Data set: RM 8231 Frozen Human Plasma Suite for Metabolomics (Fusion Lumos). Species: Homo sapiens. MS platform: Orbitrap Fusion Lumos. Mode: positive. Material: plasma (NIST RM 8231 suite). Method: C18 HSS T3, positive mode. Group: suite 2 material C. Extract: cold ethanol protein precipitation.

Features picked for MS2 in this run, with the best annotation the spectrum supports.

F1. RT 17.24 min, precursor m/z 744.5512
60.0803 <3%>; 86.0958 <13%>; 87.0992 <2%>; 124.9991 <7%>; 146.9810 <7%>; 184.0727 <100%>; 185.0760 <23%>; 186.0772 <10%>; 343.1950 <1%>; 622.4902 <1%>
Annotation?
C41H79NO8P+; most likely C41H78NO8P as [M+H]+. No structure assigned. Class: Glycerophospholipids. (p = 0.94).
Peak assignments: m/z 86.0958 C5H12N+; m/z 124.9991 C2H6O4P+; m/z 184.0727 C5H15NO4P+

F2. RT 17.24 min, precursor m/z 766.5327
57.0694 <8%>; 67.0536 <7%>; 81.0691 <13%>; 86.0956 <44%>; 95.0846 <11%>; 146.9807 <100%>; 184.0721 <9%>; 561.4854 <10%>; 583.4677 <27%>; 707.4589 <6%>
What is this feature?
C41H78NNaO8P+; most likely C41H78NO8P as [M+Na]+. No structure assigned. Class: Glycerophospholipids. (p = 0.99).
Peak assignments: m/z 57.0694 C4H9+; m/z 67.0536 C5H7+; m/z 81.0691 C6H9+; m/z 86.0956 C5H12N+; m/z 95.0846 C7H11+; m/z 146.9807 C2H5NaO4P+; m/z 561.4854 C36H65O4+; m/z 583.4677 C38H63O4+; m/z 707.4589 C38H69NaO8P+ loss of C3H9N

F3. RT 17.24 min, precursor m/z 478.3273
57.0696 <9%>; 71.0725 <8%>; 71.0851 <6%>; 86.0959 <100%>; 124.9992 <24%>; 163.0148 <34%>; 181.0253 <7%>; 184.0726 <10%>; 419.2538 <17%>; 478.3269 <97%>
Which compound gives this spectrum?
Lipid LPC 16:0 (C24H50NO7P, [M+H-H2O]+); chains and positions are not fixed. (p = 0.95).
Peak assignments: m/z 57.0696 C4H9+; m/z 71.0851 C5H11+; m/z 86.0959 C5H12N+; m/z 124.9992 C2H6O4P+; m/z 163.0148 C5H8O4P+; m/z 181.0253 C5H10O5P+; m/z 184.0726 C5H15NO4P+; m/z 419.2538 C21H40O6P+ loss of C3H9N; m/z 478.3269 precursor

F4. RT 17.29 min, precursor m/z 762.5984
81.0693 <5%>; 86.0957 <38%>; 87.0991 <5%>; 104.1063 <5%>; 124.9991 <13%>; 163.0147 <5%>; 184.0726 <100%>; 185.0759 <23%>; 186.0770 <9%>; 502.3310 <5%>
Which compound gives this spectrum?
PC 34:0, C42H84NO8P, [M+H]+; phosphatidylcholine by its class-specific fragments.
Peak assignments: m/z 81.0693 C6H9+; m/z 86.0957 C5H12N+; m/z 104.1063 C5H14NO+; m/z 124.9991 C2H6O4P+; m/z 163.0147 C5H8O4P+; m/z 184.0726 C5H15NO4P+

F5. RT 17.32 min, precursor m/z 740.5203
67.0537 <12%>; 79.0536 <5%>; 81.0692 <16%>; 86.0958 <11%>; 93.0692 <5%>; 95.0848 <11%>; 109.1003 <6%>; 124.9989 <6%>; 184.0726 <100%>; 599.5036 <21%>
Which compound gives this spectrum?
Ion formula C41H75NO8P+; adduct and structure open. Class: Glycerophospholipids. (p = 1.00).
Peak assignments: m/z 67.0537 C5H7+; m/z 79.0536 C6H7+; m/z 81.0692 C6H9+; m/z 86.0958 C5H12N+; m/z 93.0692 C7H9+; m/z 95.0848 C7H11+; m/z 109.1003 C8H13+; m/z 124.9989 C2H6O4P+; m/z 184.0726 C5H15NO4P+

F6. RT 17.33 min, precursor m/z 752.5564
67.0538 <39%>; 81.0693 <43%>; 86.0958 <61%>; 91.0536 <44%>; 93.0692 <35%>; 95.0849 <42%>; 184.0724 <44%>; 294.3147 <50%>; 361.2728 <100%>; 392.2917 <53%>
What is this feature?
Ion formula C43H79NO7P+; adduct and structure open. Class: Glycerophospholipids. (p = 0.99).
Peak assignments: m/z 67.0538 C5H7+; m/z 81.0693 C6H9+; m/z 86.0958 C5H12N+; m/z 91.0536 C7H7+; m/z 93.0692 C7H9+; m/z 95.0849 C7H11+; m/z 184.0724 C5H15NO4P+; m/z 361.2728 C26H35N+•; m/z 392.2917 C27H38NO+

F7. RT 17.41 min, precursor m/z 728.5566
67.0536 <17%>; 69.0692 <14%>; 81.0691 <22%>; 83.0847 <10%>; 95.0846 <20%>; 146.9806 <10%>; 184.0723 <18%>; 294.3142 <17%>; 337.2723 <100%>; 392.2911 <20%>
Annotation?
Ion formula C41H79NO7P+; adduct and structure open. Class: Glycerophospholipids. (p = 1.00).
Peak assignments: m/z 67.0536 C5H7+; m/z 69.0692 C5H9+; m/z 81.0691 C6H9+; m/z 83.0847 C6H11+; m/z 95.0846 C7H11+; m/z 184.0723 C5H15NO4P+; m/z 294.3142 C20H40N+; m/z 337.2723 C21H37O3+; m/z 392.2911 C27H38NO+

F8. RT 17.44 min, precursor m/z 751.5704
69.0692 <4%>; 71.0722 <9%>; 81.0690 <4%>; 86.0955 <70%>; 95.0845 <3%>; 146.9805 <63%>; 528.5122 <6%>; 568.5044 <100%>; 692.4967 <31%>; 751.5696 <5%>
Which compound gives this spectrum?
C41H81N2NaO6P+; most likely C41H81N2O6P as [M+Na]+. No structure assigned. Class: Sphingolipids. (p = 0.97).
Peak assignments: m/z 81.0690 C6H9+; m/z 86.0955 C5H12N+; m/z 146.9805 C2H5NaO4P+; m/z 568.5044 C38H66NO2+; m/z 751.5696 precursor

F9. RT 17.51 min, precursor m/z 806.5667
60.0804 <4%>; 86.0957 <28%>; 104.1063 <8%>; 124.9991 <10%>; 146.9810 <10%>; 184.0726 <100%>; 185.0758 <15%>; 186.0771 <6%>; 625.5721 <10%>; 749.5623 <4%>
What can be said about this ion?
Lipid PC 38:6 (C46H80NO8P, [M+H]+); chains and positions are not fixed. (p = 0.95).
Peak assignments: m/z 86.0957 C5H12N+; m/z 104.1063 C5H14NO+; m/z 124.9991 C2H6O4P+; m/z 184.0726 C5H15NO4P+; m/z 625.5721 C39H77O5+

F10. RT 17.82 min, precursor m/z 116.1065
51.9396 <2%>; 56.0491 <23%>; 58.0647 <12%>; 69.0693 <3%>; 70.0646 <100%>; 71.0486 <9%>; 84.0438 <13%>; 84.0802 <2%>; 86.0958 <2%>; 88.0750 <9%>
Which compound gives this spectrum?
Ion formula C6H14NO+; adduct and structure open. (p = 1.00).
Peak assignments: m/z 56.0491 C3H6N+ loss of C3H8O; m/z 58.0647 C3H8N+ loss of C3H6O; m/z 70.0646 C4H8N+ loss of C2H6O; m/z 71.0486 C4H7O+ loss of C2H7N; m/z 88.0750 C4H10NO+ loss of C2H4

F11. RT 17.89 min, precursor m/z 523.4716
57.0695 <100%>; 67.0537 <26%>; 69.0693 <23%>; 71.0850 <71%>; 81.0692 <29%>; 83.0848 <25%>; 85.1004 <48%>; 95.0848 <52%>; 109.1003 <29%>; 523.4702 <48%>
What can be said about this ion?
C33H63O4+; most likely C33H64O5 as [M+H-H2O]+. No structure assigned. Class: Glycerolipids. (p = 0.94).
Peak assignments: m/z 57.0695 C4H9+; m/z 67.0537 C5H7+; m/z 69.0693 C5H9+; m/z 71.0850 C5H11+; m/z 81.0692 C6H9+; m/z 83.0848 C6H11+; m/z 85.1004 C6H13+; m/z 95.0848 C7H11+; m/z 109.1003 C8H13+; m/z 523.4702 precursor

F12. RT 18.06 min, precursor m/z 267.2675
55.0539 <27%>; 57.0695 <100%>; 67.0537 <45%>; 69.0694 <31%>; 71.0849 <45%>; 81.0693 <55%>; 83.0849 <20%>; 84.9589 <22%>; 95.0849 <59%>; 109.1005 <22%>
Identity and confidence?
Ion formula C18H35O+; adduct and structure open. Class: Fatty Acyls. (p = 1.00).
Peak assignments: m/z 55.0539 C4H7+; m/z 57.0695 C4H9+; m/z 67.0537 C5H7+; m/z 69.0694 C5H9+; m/z 71.0849 C5H11+; m/z 81.0693 C6H9+; m/z 83.0849 C6H11+; m/z 95.0849 C7H11+; m/z 109.1005 C8H13+

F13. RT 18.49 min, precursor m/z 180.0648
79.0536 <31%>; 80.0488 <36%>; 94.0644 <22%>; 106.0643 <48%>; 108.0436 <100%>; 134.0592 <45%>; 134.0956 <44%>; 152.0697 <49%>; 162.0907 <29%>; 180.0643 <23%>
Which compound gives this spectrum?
Ion formula C9H10NO3+; adduct and structure open. (p = 1.00).
Candidates, with the chance of each: alapyridaine, CC(C(=O)[O-])[n+]1cc(O)ccc1CO as [M+H-H2O]+ 0.04; 2-[2-formyl-5-(hydroxymethyl)pyrrol-1-yl]propanoic acid, CC(C(=O)O)n1c(C=O)ccc1CO as [M+H-H2O]+ (in silico) 0.04; CC1C(=O)OCc2ccc(C=O)n21 as [M+H]+ 0.03; none of these 0.89
Peak assignments: m/z 79.0536 C6H7+; m/z 80.0488 C5H6N+; m/z 94.0644 C6H8N+ loss of C3H2O3; m/z 106.0643 C7H8N+ loss of C2H2O3; m/z 108.0436 C6H6NO+ loss of C3H4O2; m/z 134.0592 C8H8NO+ loss of CH2O2; m/z 152.0697 C8H10NO2+ loss of CO; m/z 180.0643 precursor

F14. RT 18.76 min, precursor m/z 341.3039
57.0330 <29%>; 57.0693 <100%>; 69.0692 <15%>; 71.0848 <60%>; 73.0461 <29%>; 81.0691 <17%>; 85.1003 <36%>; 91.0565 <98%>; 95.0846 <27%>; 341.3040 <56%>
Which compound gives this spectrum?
Ion formula C21H41O3+; adduct and structure open. Class: Glycerolipids. (p = 1.00).
Peak assignments: m/z 57.0330 C3H5O+; m/z 57.0693 C4H9+; m/z 69.0692 C5H9+; m/z 71.0848 C5H11+; m/z 81.0691 C6H9+; m/z 85.1003 C6H13+; m/z 95.0846 C7H11+; m/z 341.3040 precursor

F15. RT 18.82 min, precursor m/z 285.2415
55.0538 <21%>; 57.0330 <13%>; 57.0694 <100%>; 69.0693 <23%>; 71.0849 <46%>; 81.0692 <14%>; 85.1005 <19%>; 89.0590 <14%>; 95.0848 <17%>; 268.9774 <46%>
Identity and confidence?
Ion formula C17H33O3+; adduct and structure open. (p = 0.99).
Peak assignments: m/z 55.0538 C4H7+; m/z 57.0330 C3H5O+; m/z 57.0694 C4H9+; m/z 69.0693 C5H9+; m/z 71.0849 C5H11+; m/z 81.0692 C6H9+; m/z 85.1005 C6H13+; m/z 95.0848 C7H11+

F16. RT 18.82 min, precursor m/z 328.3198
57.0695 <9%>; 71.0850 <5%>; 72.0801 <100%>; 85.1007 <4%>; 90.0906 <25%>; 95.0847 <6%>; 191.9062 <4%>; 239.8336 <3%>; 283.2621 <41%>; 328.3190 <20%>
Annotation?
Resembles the [M+H]+ spectrum of GABA-C16:0 (CCCCCCCCCCCCCCCC(=O)NCCCC(=O)O, m/z 342.3003); the precursor differs by +H2 -O. That gives C20H41NO2 ([M+H]+). The formula is firmer than the structure.
Peak assignments: m/z 57.0695 C4H9+; m/z 71.0850 C5H11+; m/z 72.0801 C4H10N+; m/z 85.1007 C6H13+; m/z 90.0906 C4H12NO+; m/z 95.0847 C7H11+; m/z 328.3190 precursor

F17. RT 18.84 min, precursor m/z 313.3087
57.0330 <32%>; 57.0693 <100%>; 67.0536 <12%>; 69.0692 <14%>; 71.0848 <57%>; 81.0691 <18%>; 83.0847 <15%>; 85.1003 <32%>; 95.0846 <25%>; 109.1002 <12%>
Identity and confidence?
C20H41O2+; most likely C20H40O2 as [M+H]+. No structure assigned. (p = 0.93).
Candidates for C20H40O2 [M+H]+, with the chance of each: eicosanoate, CCCCCCCCCCCCCCCCCCCC(=O)O 0.13; Butyl palmitate, CCCCCCCCCCCCCCCC(=O)OCCCC 0.09; Isobutyl palmitate, CCCCCCCCCCCCCCCC(=O)OCC(C)C 0.05; ethyl stearate, CCCCCCCCCCCCCCCCCC(=O)OCC 0.04; heptadecyl propanoate, CCCCCCCCCCCCCCCCCOC(=O)CC 0.03; none of these 0.66
Peak assignments: m/z 57.0330 C3H5O+; m/z 57.0693 C4H9+; m/z 67.0536 C5H7+; m/z 69.0692 C5H9+; m/z 71.0848 C5H11+; m/z 81.0691 C6H9+; m/z 83.0847 C6H11+; m/z 85.1003 C6H13+; m/z 95.0846 C7H11+; m/z 109.1002 C8H13+

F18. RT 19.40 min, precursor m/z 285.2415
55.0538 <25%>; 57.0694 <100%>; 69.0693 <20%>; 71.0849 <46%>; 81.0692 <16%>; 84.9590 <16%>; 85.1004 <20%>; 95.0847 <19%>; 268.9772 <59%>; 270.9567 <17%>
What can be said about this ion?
Ion formula C17H33O3+; adduct and structure open. (p = 0.99).
Peak assignments: m/z 55.0538 C4H7+; m/z 57.0694 C4H9+; m/z 69.0693 C5H9+; m/z 71.0849 C5H11+; m/z 81.0692 C6H9+; m/z 85.1004 C6H13+; m/z 95.0847 C7H11+

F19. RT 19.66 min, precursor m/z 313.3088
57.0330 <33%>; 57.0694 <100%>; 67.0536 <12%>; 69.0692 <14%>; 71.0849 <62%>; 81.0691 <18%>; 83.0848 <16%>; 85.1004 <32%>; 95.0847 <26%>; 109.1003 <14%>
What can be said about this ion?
C20H41O2+; most likely C20H40O2 as [M+H]+. No structure assigned. (p = 0.93).
Candidates for C20H40O2 [M+H]+, with the chance of each: eicosanoate, CCCCCCCCCCCCCCCCCCCC(=O)O 0.13; Butyl palmitate, CCCCCCCCCCCCCCCC(=O)OCCCC 0.09; Isobutyl palmitate, CCCCCCCCCCCCCCCC(=O)OCC(C)C 0.05; ethyl stearate, CCCCCCCCCCCCCCCCCC(=O)OCC 0.04; heptadecyl propanoate, CCCCCCCCCCCCCCCCCOC(=O)CC 0.03; none of these 0.66
Peak assignments: m/z 57.0330 C3H5O+; m/z 57.0694 C4H9+; m/z 67.0536 C5H7+; m/z 69.0692 C5H9+; m/z 71.0849 C5H11+; m/z 81.0691 C6H9+; m/z 83.0848 C6H11+; m/z 85.1004 C6H13+; m/z 95.0847 C7H11+; m/z 109.1003 C8H13+

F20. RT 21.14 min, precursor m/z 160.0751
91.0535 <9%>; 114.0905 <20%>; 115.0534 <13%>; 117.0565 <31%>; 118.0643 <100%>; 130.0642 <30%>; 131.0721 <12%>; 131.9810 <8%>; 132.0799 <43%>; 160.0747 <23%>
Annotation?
Tentative: Indole-3-acetaldehyde (C10H9NO, [M+H]+), c1(CC=O)c[nH]c2ccccc12, or a close isomer. Class: Indoles and derivatives.
Peak assignments: m/z 91.0535 C7H7+ loss of C3H3NO; m/z 115.0534 C9H7+ loss of CH3NO; m/z 117.0565 C8H7N+•; m/z 118.0643 C8H8N+ loss of C2H2O; m/z 130.0642 C9H8N+ loss of CH2O; m/z 131.0721 C9H9N+•; m/z 132.0799 C9H10N+ loss of CO; m/z 160.0747 precursor
